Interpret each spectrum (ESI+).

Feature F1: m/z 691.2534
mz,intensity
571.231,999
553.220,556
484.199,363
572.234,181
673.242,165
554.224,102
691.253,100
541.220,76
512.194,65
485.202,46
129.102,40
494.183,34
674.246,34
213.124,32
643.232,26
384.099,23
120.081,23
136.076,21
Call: Formula only (level 4): C33H39FN2O13, [M+H]+. Elutes at 182 s.
Assigned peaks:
- m/z 129.102 C6H13N2O+
- m/z 673.242 C33H38FN2O12+ loss of H2O
- m/z 691.253 precursor

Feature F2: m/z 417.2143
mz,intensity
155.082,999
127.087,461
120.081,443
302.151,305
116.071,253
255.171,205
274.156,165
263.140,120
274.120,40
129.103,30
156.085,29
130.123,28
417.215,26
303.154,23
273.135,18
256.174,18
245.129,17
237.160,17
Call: Likely formula C21H28N4O5 ([M+H]+, ion C21H29N4O5+). Elutes at 150 s.
Assigned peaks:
- m/z 116.071 C5H10NO2+
- m/z 120.081 C8H10N+
- m/z 127.087 C6H11N2O+
- m/z 155.082 C7H11N2O2+
- m/z 255.171 C13H23N2O3+
- m/z 263.140 C14H19N2O3+
- m/z 274.120 C14H16N3O3+
- m/z 274.156 C15H20N3O2+
- m/z 302.151 C16H20N3O3+
- m/z 417.215 precursor
Possible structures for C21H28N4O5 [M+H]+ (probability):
- NCC(=O)N1CCCC1C(=O)NC(Cc1ccccc1)C(=O)N1CCCC1C(=O)O (in silico) (0.16)
- none of these (0.84)

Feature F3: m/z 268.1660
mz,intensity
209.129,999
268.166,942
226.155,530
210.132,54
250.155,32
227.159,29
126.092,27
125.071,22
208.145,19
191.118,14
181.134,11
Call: Likely formula C13H21N3O3 ([M+H]+, ion C13H22N3O3+). Elutes at 69 s.
Assigned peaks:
- m/z 209.129 C11H17N2O2+ loss of C2H5NO
- m/z 226.155 C11H20N3O2+ loss of C2H2O
- m/z 268.166 precursor
Possible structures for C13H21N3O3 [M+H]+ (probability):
- CC(=O)NCCCCC1NC(=O)C2CCCN2C1=O (in silico) (0.21)
- none of these (0.79)

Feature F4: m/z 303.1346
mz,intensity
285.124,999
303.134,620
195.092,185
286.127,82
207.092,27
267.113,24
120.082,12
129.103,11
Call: Ion formula C16H19N2O4+; adduct and structure open. Elutes at 107 s.
Assigned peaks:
- m/z 195.092 C13H11N2+
- m/z 285.124 C16H17N2O3+ loss of H2O
- m/z 303.134 precursor
Possible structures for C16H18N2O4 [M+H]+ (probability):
- Aspergillspin B, OCC(O)C(O)CC(O)c1nccc2c1[nH]c1ccccc12 (0.39)
- none of these (0.61)

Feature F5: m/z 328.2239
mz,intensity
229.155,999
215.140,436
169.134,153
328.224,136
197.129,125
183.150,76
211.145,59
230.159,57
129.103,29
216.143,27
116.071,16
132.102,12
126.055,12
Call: Likely formula C16H29N3O4 ([M+H]+, ion C16H30N3O4+). Elutes at 125 s.
Assigned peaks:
- m/z 169.134 C9H17N2O+
- m/z 183.150 C10H19N2O+
- m/z 197.129 C10H17N2O2+
- m/z 211.145 C11H19N2O2+
- m/z 215.140 C10H19N2O3+
- m/z 229.155 C11H21N2O3+ loss of C5H9NO
- m/z 328.224 precursor
Possible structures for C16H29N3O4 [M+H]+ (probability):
- Diprotin B, CC(C)CC(NC(=O)C1CCCN1C(=O)C(N)C(C)C)C(=O)O (0.50)
- CCC(C)C(NC(=O)C1CCCN1C(=O)C(N)C(C)C)C(=O)O (0.31)
- none of these (0.19)

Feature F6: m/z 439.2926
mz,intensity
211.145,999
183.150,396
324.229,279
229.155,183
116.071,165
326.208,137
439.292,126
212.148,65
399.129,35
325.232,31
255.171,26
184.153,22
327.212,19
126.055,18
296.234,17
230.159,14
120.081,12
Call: Likely formula C22H38N4O5 ([M+H]+, ion C22H39N4O5+). Elutes at 179 s.
Assigned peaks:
- m/z 116.071 C5H10NO2+
- m/z 183.150 C10H19N2O+
- m/z 211.145 C11H19N2O2+
- m/z 229.155 C11H21N2O3+
- m/z 324.229 C17H30N3O3+
- m/z 326.208 C16H28N3O4+
- m/z 439.292 precursor
Possible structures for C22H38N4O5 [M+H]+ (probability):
- CC(C)CC(N)C(=O)N1CCCC1C(=O)NC(CC(C)C)C(=O)N1CCCC1C(=O)O (in silico) (0.07)
- CCC(C)C(N)C(=O)N1CCCC1C(=O)NC(CC(C)C)C(=O)N1CCCC1C(=O)O (in silico) (0.04)
- CCC(C)C(NC(=O)C1CCCN1C(=O)C(N)CC(C)C)C(=O)N1CCCC1C(=O)O (in silico) (0.03)
- none of these (0.86)

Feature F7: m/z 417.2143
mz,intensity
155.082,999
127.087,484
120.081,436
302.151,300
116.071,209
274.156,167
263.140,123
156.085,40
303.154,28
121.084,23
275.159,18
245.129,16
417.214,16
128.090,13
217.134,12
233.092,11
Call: Likely formula C21H28N4O5 ([M+H]+, ion C21H29N4O5+). Elutes at 161 s.
Assigned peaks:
- m/z 116.071 C5H10NO2+
- m/z 120.081 C8H10N+
- m/z 127.087 C6H11N2O+
- m/z 155.082 C7H11N2O2+
- m/z 263.140 C14H19N2O3+
- m/z 274.156 C15H20N3O2+
- m/z 302.151 C16H20N3O3+
- m/z 417.214 precursor
Possible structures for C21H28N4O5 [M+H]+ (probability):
- NCC(=O)N1CCCC1C(=O)NC(Cc1ccccc1)C(=O)N1CCCC1C(=O)O (in silico) (0.21)
- none of these (0.79)

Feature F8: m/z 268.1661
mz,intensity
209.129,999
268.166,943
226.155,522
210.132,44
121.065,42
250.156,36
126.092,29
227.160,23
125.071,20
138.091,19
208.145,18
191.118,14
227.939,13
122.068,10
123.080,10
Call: Likely formula C13H21N3O3 ([M+H]+, ion C13H22N3O3+). Elutes at 74 s.
Assigned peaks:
- m/z 121.065 C8H9O+
- m/z 209.129 C11H17N2O2+ loss of C2H5NO
- m/z 226.155 C11H20N3O2+ loss of C2H2O
- m/z 268.166 precursor
Possible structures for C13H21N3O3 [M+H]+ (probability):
- CC(=O)NCCCCC1NC(=O)C2CCCN2C1=O (in silico) (0.21)
- none of these (0.79)

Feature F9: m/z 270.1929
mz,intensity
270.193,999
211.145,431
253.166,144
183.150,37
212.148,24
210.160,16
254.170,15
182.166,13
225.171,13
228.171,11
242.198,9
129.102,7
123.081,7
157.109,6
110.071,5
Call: Likely formula C12H23N5O2 ([M+H]+, ion C12H24N5O2+). Elutes at 40 s.
Assigned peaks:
- m/z 183.150 C10H19N2O+ loss of C2H5N3O
- m/z 211.145 C11H19N2O2+ loss of CH5N3
- m/z 253.166 C12H21N4O2+ loss of NH3
- m/z 270.193 precursor
Possible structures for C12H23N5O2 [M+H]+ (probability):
- cyclo(L-Leu-Arg), CC(C)CC1NC(=O)C(CCCNC(=N)N)NC1=O (0.42)
- CCC(C)C1NC(=O)C(CCCNC(=N)N)NC1=O (in silico) (0.04)
- none of these (0.54)

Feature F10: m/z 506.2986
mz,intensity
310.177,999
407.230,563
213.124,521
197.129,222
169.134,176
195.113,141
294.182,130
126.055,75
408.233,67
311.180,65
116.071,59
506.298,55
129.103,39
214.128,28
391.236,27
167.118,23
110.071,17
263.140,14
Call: Likely formula C25H39N5O6 ([M+H]+, ion C25H40N5O6+). Class: Polypeptides. Elutes at 93 s.
Assigned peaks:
- m/z 116.071 C5H10NO2+
- m/z 126.055 C6H8NO2+
- m/z 169.134 C9H17N2O+
- m/z 195.113 C10H15N2O2+
- m/z 197.129 C10H17N2O2+
- m/z 213.124 C10H17N2O3+
- m/z 294.182 C15H24N3O3+
- m/z 310.177 C15H24N3O4+
- m/z 407.230 C20H31N4O5+ loss of C5H9NO
- m/z 506.298 precursor
Possible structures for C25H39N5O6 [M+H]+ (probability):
- CC(C)C(N)C(=O)N1CCCC1C(=O)N1CCCC1C(=O)N1CCCC1C(=O)N1CCCC1C(=O)O (in silico) (0.20)
- none of these (0.80)

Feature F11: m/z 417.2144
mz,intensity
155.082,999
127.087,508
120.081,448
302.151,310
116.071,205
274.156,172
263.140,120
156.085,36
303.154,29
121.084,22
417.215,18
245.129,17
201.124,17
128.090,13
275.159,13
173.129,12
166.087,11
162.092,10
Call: Likely formula C21H28N4O5 ([M+H]+, ion C21H29N4O5+). Elutes at 156 s.
Assigned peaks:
- m/z 116.071 C5H10NO2+
- m/z 120.081 C8H10N+
- m/z 127.087 C6H11N2O+
- m/z 155.082 C7H11N2O2+
- m/z 263.140 C14H19N2O3+
- m/z 274.156 C15H20N3O2+
- m/z 302.151 C16H20N3O3+
- m/z 417.215 precursor
Possible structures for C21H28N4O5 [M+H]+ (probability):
- NCC(=O)N1CCCC1C(=O)NC(Cc1ccccc1)C(=O)N1CCCC1C(=O)O (in silico) (0.21)
- none of these (0.79)

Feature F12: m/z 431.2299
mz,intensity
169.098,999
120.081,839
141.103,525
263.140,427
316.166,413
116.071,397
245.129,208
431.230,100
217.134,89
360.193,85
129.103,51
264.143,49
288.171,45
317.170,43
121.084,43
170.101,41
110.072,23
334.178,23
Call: Likely formula C22H30N4O5 ([M+H]+, ion C22H31N4O5+). Elutes at 153 s.
Assigned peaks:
- m/z 116.071 C5H10NO2+
- m/z 120.081 C8H10N+
- m/z 129.103 C6H13N2O+
- m/z 141.103 C7H13N2O+
- m/z 169.098 C8H13N2O2+
- m/z 217.134 C13H17N2O+
- m/z 245.129 C14H17N2O2+
- m/z 263.140 C14H19N2O3+
- m/z 288.171 C16H22N3O2+
- m/z 316.166 C17H22N3O3+
- m/z 360.193 C19H26N3O4+ loss of C3H5NO
- m/z 431.230 precursor
Possible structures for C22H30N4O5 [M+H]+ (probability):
- CC(N)C(=O)N1CCCC1C(=O)NC(Cc1ccccc1)C(=O)N1CCCC1C(=O)O (in silico) (0.22)
- none of these (0.78)

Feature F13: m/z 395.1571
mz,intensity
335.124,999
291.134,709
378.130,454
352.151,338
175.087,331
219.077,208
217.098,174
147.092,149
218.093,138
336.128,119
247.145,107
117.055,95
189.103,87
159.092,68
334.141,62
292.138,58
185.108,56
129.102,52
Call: Likely formula C17H22N4O7 ([M+H]+, ion C17H23N4O7+). Elutes at 129 s.
Assigned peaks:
- m/z 117.055 C5H9O3+
- m/z 129.102 C6H13N2O+
- m/z 147.092 C9H11N2+
- m/z 159.092 C10H11N2+
- m/z 175.087 C10H11N2O+
- m/z 185.108 C12H13N2+
- m/z 189.103 C11H13N2O+
- m/z 217.098 C12H13N2O2+
- m/z 218.093 C11H12N3O2+
- m/z 219.077 C11H11N2O3+
- m/z 247.145 C14H19N2O2+
- m/z 291.134 C15H19N2O4+
- m/z 334.141 C16H20N3O5+ loss of CH3NO2
- m/z 335.124 C16H19N2O6+ loss of CH4N2O
- m/z 352.151 C16H22N3O6+ loss of HNCO
- m/z 378.130 C17H20N3O7+ loss of NH3
Possible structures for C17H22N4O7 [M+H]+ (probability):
- Cc1cc2nc(C(=O)NC(N)=O)c(=O)n(CC(O)C(O)C(O)CO)c2cc1C (in silico) (0.11)
- none of these (0.89)

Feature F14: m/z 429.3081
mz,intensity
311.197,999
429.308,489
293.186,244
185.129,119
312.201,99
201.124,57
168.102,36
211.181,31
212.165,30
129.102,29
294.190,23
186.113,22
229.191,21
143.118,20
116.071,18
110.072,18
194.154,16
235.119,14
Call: No confident match or formula. Elutes at 131 s.

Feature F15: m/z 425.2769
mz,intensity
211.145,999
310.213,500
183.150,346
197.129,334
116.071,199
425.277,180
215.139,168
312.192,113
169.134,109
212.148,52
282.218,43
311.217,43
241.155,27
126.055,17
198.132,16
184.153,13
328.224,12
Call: Likely formula C21H36N4O5 ([M+H]+, ion C21H37N4O5+). Elutes at 159 s.
Assigned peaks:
- m/z 116.071 C5H10NO2+
- m/z 169.134 C9H17N2O+
- m/z 183.150 C10H19N2O+
- m/z 197.129 C10H17N2O2+
- m/z 211.145 C11H19N2O2+
- m/z 215.139 C10H19N2O3+
- m/z 282.218 C15H28N3O2+
- m/z 310.213 C16H28N3O3+
- m/z 312.192 C15H26N3O4+
- m/z 425.277 precursor
Possible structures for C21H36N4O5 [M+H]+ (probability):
- CC(C)CC(N)C(=O)N1CCCC1C(=O)NC(C(=O)N1CCCC1C(=O)O)C(C)C (in silico) (0.14)
- CCC(C)C(N)C(=O)N1CCCC1C(=O)NC(C(=O)N1CCCC1C(=O)O)C(C)C (in silico) (0.04)
- none of these (0.82)

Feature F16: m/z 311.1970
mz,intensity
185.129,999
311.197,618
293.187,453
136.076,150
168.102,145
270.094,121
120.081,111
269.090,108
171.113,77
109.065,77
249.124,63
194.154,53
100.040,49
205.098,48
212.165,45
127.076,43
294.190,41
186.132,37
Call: Ion formula probably C16H27N2O4+. Elutes at 177 s.
Assigned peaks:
- m/z 100.040 C4H6NO2+
- m/z 109.065 C7H9O+
- m/z 120.081 C8H10N+
- m/z 127.076 C7H11O2+
- m/z 136.076 C8H10NO+
- m/z 168.102 C9H14NO2+
- m/z 171.113 C8H15N2O2+
- m/z 185.129 C9H17N2O2+
- m/z 194.154 C12H20NO+
- m/z 212.165 C12H22NO2+ loss of C4H5NO2
- m/z 249.124 C13H17N2O3+ loss of C3H10O
- m/z 293.187 C16H25N2O3+ loss of H2O
- m/z 311.197 precursor

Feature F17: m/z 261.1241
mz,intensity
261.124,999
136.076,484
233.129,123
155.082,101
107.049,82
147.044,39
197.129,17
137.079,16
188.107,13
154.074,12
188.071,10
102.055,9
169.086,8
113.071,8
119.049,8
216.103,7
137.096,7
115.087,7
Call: Tentative: cyclo(tyrosyl-prolyl) (C14H16N2O3, [M+H]+), O=C1NC(Cc2ccc(O)cc2)C(=O)N2CCCC12, or a close isomer. Elutes at 87 s.
Assigned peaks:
- m/z 107.049 C7H7O+
- m/z 113.071 C5H9N2O+
- m/z 119.049 C8H7O+
- m/z 136.076 C8H10NO+
- m/z 147.044 C9H7O2+
- m/z 155.082 C7H11N2O2+
- m/z 188.107 C12H14NO+ loss of C2H3NO2
- m/z 233.129 C13H17N2O2+ loss of CO
- m/z 261.124 precursor

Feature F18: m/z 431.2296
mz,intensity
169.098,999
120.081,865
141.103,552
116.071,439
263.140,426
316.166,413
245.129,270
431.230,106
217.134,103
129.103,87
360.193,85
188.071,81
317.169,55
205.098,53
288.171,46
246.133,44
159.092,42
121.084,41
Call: Likely formula C22H30N4O5 ([M+H]+, ion C22H31N4O5+). Class: Polypeptides. Elutes at 159 s.
Assigned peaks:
- m/z 116.071 C5H10NO2+
- m/z 120.081 C8H10N+
- m/z 129.103 C6H13N2O+
- m/z 141.103 C7H13N2O+
- m/z 159.092 C10H11N2+
- m/z 169.098 C8H13N2O2+
- m/z 188.071 C11H10NO2+
- m/z 205.098 C11H13N2O2+
- m/z 217.134 C13H17N2O+
- m/z 245.129 C14H17N2O2+
- m/z 263.140 C14H19N2O3+
- m/z 288.171 C16H22N3O2+
- m/z 316.166 C17H22N3O3+
- m/z 360.193 C19H26N3O4+ loss of C3H5NO
- m/z 431.230 precursor
Possible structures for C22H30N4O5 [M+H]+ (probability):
- CC(N)C(=O)N1CCCC1C(=O)NC(Cc1ccccc1)C(=O)N1CCCC1C(=O)O (in silico) (0.22)
- none of these (0.78)

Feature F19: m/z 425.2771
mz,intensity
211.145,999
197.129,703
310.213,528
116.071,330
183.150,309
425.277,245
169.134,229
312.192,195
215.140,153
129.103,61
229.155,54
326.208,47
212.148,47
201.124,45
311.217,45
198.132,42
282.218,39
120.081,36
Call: Likely formula C21H36N4O5 ([M+H]+, ion C21H37N4O5+). Elutes at 154 s.
Assigned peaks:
- m/z 116.071 C5H10NO2+
- m/z 129.103 C6H13N2O+
- m/z 169.134 C9H17N2O+
- m/z 183.150 C10H19N2O+
- m/z 197.129 C10H17N2O2+
- m/z 201.124 C9H17N2O3+
- m/z 211.145 C11H19N2O2+
- m/z 215.140 C10H19N2O3+
- m/z 229.155 C11H21N2O3+
- m/z 310.213 C16H28N3O3+
- m/z 312.192 C15H26N3O4+
- m/z 326.208 C16H28N3O4+ loss of C5H9NO
- m/z 425.277 precursor
Possible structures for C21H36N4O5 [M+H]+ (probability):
- CC(C)CC(N)C(=O)N1CCCC1C(=O)NC(C(=O)N1CCCC1C(=O)O)C(C)C (in silico) (0.14)
- CCC(C)C(N)C(=O)N1CCCC1C(=O)NC(C(=O)N1CCCC1C(=O)O)C(C)C (in silico) (0.04)
- none of these (0.82)

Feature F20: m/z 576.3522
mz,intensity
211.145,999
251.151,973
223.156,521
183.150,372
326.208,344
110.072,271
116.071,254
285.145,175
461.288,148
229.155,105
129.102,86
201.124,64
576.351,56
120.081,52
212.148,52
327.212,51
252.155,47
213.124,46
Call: Likely formula C28H45N7O6 ([M+H]+, ion C28H46N7O6+). Class: Polypeptides. Elutes at 170 s.
Assigned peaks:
- m/z 110.072 C5H8N3+
- m/z 116.071 C5H10NO2+
- m/z 120.081 C8H10N+
- m/z 129.102 C6H13N2O+
- m/z 183.150 C10H19N2O+
- m/z 201.124 C9H17N2O3+
- m/z 211.145 C11H19N2O2+
- m/z 213.124 C10H17N2O3+
- m/z 223.156 C11H19N4O+
- m/z 229.155 C11H21N2O3+
- m/z 251.151 C12H19N4O2+
- m/z 576.351 precursor
Possible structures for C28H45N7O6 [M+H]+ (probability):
- CC(C)CC(NC(=O)C1CCCN1C(=O)C(CC(C)C)NC(=O)C(N)Cc1cnc[nH]1)C(=O)N1CCCC1C(=O)O (0.30)
- CC(C)CC(N)C(=O)NC(Cc1cnc[nH]1)C(=O)N1CCCC1C(=O)NC(CC(C)C)C(=O)N1CCCC1C(=O)O (in silico) (0.04)
- none of these (0.66)

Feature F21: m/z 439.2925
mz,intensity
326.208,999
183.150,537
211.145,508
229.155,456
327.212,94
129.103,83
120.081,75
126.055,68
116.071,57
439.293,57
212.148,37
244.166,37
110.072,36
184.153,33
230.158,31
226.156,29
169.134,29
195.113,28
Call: Likely formula C22H38N4O5 ([M+H]+, ion C22H39N4O5+). Elutes at 168 s.
Assigned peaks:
- m/z 116.071 C5H10NO2+
- m/z 120.081 C8H10N+
- m/z 126.055 C6H8NO2+
- m/z 129.103 C6H13N2O+
- m/z 183.150 C10H19N2O+
- m/z 211.145 C11H19N2O2+
- m/z 229.155 C11H21N2O3+
- m/z 326.208 C16H28N3O4+
- m/z 439.293 precursor
Possible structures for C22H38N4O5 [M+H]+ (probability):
- CC(C)CC(N)C(=O)N1CCCC1C(=O)N1CCCC1C(=O)NC(CC(C)C)C(=O)O (0.09)
- CCC(C)C(N)C(=O)N1CCCC1C(=O)N1CCCC1C(=O)NC(CC(C)C)C(=O)O (in silico) (0.07)
- CCC(C)C(NC(=O)C1CCCN1C(=O)C1CCCN1C(=O)C(N)CC(C)C)C(=O)O (in silico) (0.04)
- CCC(C)C(N)C(=O)N1CCCC1C(=O)N1CCCC1C(=O)NC(C(=O)O)C(C)CC (in silico) (0.04)
- none of these (0.76)

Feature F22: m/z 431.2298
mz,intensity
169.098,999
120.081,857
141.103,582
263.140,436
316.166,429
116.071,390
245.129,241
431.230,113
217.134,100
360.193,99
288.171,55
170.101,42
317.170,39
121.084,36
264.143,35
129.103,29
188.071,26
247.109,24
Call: Likely formula C22H30N4O5 ([M+H]+, ion C22H31N4O5+). Elutes at 147 s.
Assigned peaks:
- m/z 116.071 C5H10NO2+
- m/z 120.081 C8H10N+
- m/z 141.103 C7H13N2O+
- m/z 169.098 C8H13N2O2+
- m/z 217.134 C13H17N2O+
- m/z 245.129 C14H17N2O2+
- m/z 263.140 C14H19N2O3+
- m/z 288.171 C16H22N3O2+
- m/z 316.166 C17H22N3O3+
- m/z 360.193 C19H26N3O4+ loss of C3H5NO
- m/z 431.230 precursor
Possible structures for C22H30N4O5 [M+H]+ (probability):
- CC(N)C(=O)N1CCCC1C(=O)NC(Cc1ccccc1)C(=O)N1CCCC1C(=O)O (in silico) (0.22)
- none of these (0.78)

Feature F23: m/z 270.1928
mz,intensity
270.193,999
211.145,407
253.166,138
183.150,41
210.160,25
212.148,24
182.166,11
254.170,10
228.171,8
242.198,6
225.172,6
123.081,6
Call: Likely formula C12H23N5O2 ([M+H]+, ion C12H24N5O2+). Elutes at 50 s.
Assigned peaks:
- m/z 183.150 C10H19N2O+ loss of C2H5N3O
- m/z 210.160 C11H20N3O+ loss of CH4N2O
- m/z 211.145 C11H19N2O2+ loss of CH5N3
- m/z 253.166 C12H21N4O2+ loss of NH3
- m/z 270.193 precursor
Possible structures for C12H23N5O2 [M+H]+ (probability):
- cyclo(L-Leu-Arg), CC(C)CC1NC(=O)C(CCCNC(=N)N)NC1=O (0.42)
- CCC(C)C1NC(=O)C(CCCNC(=N)N)NC1=O (in silico) (0.04)
- none of these (0.54)

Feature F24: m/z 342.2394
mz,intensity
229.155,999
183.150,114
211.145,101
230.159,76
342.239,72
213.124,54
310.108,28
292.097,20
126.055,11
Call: diprotin A, CCC(C)C(N)C(=O)N1CCCC1C(=O)NC(C(=O)O)C(C)CC or a close isomer (C17H31N3O4, [M+H]+). Elutes at 147 s.
Assigned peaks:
- m/z 183.150 C10H19N2O+
- m/z 211.145 C11H19N2O2+
- m/z 213.124 C10H17N2O3+
- m/z 229.155 C11H21N2O3+
- m/z 342.239 precursor
Possible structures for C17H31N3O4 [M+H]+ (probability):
- diprotin A, CCC(C)C(N)C(=O)N1CCCC1C(=O)NC(C(=O)O)C(C)CC (0.19)
- Leu-Pro-Ile, CCC(C)C(NC(=O)C1CCCN1C(=O)C(N)CC(C)C)C(=O)O (0.07)
- Ile-Pro-Leu, CCC(C)C(N)C(=O)N1CCCC1C(=O)NC(CC(C)C)C(=O)O (0.06)
- Leu-Pro-Leu, CC(C)CC(N)C(=O)N1CCCC1C(=O)NC(CC(C)C)C(=O)O (0.05)
- none of these (0.63)

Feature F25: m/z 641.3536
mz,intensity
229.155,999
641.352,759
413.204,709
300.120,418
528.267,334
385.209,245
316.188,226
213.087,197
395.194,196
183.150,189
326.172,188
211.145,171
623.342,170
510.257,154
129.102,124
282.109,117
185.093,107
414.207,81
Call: Likely formula C29H48N6O10 ([M+H]+, ion C29H49N6O10+). Elutes at 166 s.
Assigned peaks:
- m/z 129.102 C6H13N2O+
- m/z 183.150 C10H19N2O+
- m/z 185.093 C8H13N2O3+
- m/z 211.145 C11H19N2O2+
- m/z 229.155 C11H21N2O3+
- m/z 282.109 C12H16N3O5+
- m/z 300.120 C12H18N3O6+
- m/z 316.188 C14H26N3O5+
- m/z 326.172 C15H24N3O5+
- m/z 385.209 C17H29N4O6+
- m/z 395.194 C18H27N4O6+
- m/z 413.204 C18H29N4O7+
- m/z 528.267 C23H38N5O9+
- m/z 623.342 C29H47N6O9+ loss of H2O
- m/z 641.352 precursor

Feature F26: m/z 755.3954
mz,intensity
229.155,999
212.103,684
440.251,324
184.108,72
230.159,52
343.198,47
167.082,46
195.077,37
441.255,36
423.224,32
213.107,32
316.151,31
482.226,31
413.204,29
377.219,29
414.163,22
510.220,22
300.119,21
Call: Likely formula C33H54N8O12 ([M+H]+, ion C33H55N8O12+). Elutes at 173 s.
Assigned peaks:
- m/z 167.082 C8H11N2O2+
- m/z 184.108 C8H14N3O2+
- m/z 212.103 C9H14N3O3+
- m/z 229.155 C11H21N2O3+

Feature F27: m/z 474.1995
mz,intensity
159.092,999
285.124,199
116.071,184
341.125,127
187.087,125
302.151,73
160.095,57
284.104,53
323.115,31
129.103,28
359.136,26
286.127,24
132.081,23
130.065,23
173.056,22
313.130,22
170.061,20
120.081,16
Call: Likely formula C22H27N5O7 ([M+H]+, ion C22H28N5O7+). Elutes at 152 s.
Assigned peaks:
- m/z 116.071 C5H10NO2+
- m/z 159.092 C10H11N2+
- m/z 187.087 C11H11N2O+
- m/z 284.104 C15H14N3O3+
- m/z 285.124 C16H17N2O3+
- m/z 302.151 C16H20N3O3+
- m/z 341.125 C17H17N4O4+
Possible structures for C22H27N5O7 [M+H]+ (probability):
- NCC(=O)NC(CC(=O)O)C(=O)NC(Cc1c[nH]c2ccccc12)C(=O)N1CCCC1C(=O)O (in silico) (0.22)
- none of these (0.78)

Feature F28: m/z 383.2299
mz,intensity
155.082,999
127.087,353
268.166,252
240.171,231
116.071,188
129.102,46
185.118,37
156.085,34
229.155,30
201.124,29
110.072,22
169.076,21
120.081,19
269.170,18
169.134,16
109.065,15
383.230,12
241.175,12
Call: Likely formula C18H30N4O5 ([M+H]+, ion C18H31N4O5+). Elutes at 126 s.
Assigned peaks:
- m/z 116.071 C5H10NO2+
- m/z 127.087 C6H11N2O+
- m/z 129.102 C6H13N2O+
- m/z 155.082 C7H11N2O2+
- m/z 240.171 C12H22N3O2+
- m/z 268.166 C13H22N3O3+
- m/z 383.230 precursor
Possible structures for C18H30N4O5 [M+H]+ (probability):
- CCC(C)C(NC(=O)C1CCCN1C(=O)CN)C(=O)N1CCCC1C(=O)O (0.16)
- CC(C)CC(NC(=O)C1CCCN1C(=O)CN)C(=O)N1CCCC1C(=O)O (in silico) (0.04)
- none of these (0.80)

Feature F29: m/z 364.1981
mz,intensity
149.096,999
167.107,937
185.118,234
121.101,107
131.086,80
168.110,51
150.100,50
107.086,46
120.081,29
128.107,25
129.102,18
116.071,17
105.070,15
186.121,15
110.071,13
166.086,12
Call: Likely formula C16H26O8 ([M+NH4]+, ion C16H30NO8+). Elutes at 138 s.
Assigned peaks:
- m/z 107.086 C8H11+
- m/z 121.101 C9H13+
- m/z 131.086 C10H11+
- m/z 149.096 C10H13O+
- m/z 167.107 C10H15O2+
- m/z 185.118 C10H17O3+

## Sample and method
Organism: Streptomyces sp.
Acquired on: Q Exactive
This injection: medium: ISP-2 agar; time: 14 days; material: culture extract; extract: methanol; method: C18 reversed phase, positive mode DDA, Q Exactive
Title: 100 actinobacteria strains in ISP-2 media
